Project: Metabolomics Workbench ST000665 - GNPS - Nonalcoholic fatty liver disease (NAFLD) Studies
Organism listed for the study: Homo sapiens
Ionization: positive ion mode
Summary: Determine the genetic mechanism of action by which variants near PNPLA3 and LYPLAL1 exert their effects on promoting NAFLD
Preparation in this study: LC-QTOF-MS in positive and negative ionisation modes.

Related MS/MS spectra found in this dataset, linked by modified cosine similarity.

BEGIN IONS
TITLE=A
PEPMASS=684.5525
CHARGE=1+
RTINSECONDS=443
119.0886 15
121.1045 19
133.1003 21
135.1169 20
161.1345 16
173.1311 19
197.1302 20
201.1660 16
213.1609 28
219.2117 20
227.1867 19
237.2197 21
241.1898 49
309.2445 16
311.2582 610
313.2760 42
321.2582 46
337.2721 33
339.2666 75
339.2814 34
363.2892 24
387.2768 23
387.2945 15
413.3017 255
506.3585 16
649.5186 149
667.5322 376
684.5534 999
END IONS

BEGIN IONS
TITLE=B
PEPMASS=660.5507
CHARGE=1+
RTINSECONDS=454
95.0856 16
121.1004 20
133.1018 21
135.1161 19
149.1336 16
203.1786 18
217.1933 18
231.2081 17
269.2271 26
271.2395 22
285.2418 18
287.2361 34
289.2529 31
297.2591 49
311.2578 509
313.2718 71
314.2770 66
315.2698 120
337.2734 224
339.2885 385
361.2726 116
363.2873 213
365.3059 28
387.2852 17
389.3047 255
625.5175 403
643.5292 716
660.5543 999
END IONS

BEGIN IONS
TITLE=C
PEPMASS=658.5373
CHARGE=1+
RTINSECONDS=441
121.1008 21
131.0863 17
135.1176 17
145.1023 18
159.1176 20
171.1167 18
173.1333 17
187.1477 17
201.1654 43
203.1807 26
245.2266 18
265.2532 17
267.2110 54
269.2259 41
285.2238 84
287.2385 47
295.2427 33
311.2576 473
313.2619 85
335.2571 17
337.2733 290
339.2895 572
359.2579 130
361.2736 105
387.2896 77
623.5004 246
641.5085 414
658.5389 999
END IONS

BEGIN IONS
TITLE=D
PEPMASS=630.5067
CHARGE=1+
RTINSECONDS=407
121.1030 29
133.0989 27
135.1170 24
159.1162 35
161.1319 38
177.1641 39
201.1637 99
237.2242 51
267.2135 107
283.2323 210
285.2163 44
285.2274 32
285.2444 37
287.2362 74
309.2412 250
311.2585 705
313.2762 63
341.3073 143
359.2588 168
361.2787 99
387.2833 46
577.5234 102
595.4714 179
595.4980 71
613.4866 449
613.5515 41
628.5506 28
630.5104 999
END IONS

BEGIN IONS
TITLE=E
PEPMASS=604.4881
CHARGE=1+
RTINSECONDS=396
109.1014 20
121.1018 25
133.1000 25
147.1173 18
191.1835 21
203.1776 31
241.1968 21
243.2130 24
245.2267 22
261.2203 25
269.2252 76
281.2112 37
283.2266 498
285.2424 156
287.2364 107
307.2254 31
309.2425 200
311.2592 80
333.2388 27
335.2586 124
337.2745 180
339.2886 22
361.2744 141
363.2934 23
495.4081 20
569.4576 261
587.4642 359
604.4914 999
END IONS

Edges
B vs C: delta m/z 2.0134, +H2
A vs B: delta m/z 24.0018, +C2
B vs E: delta m/z 56.0626, +C4H8
B vs D: delta m/z 30.0440, +C2H6

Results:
B: Lipid: DG 38:5 (C41H70O5, [M+NH4]+).
C: DG 38:6, C41H68O5, [M+NH4]+; diacylglycerol by its class-specific fragments. Sum composition; the individual chains are not resolved.
A: Lipid: DG 16:1_24:6 (C43H70O5, [M+NH4]+).
E: diacylglycerol; DG 34:5; C37H62O5; [M+NH4]+. Sum composition; the individual chains are not resolved.
D: diacylglycerol; DG 36:6; C39H64O5; [M+NH4]+.
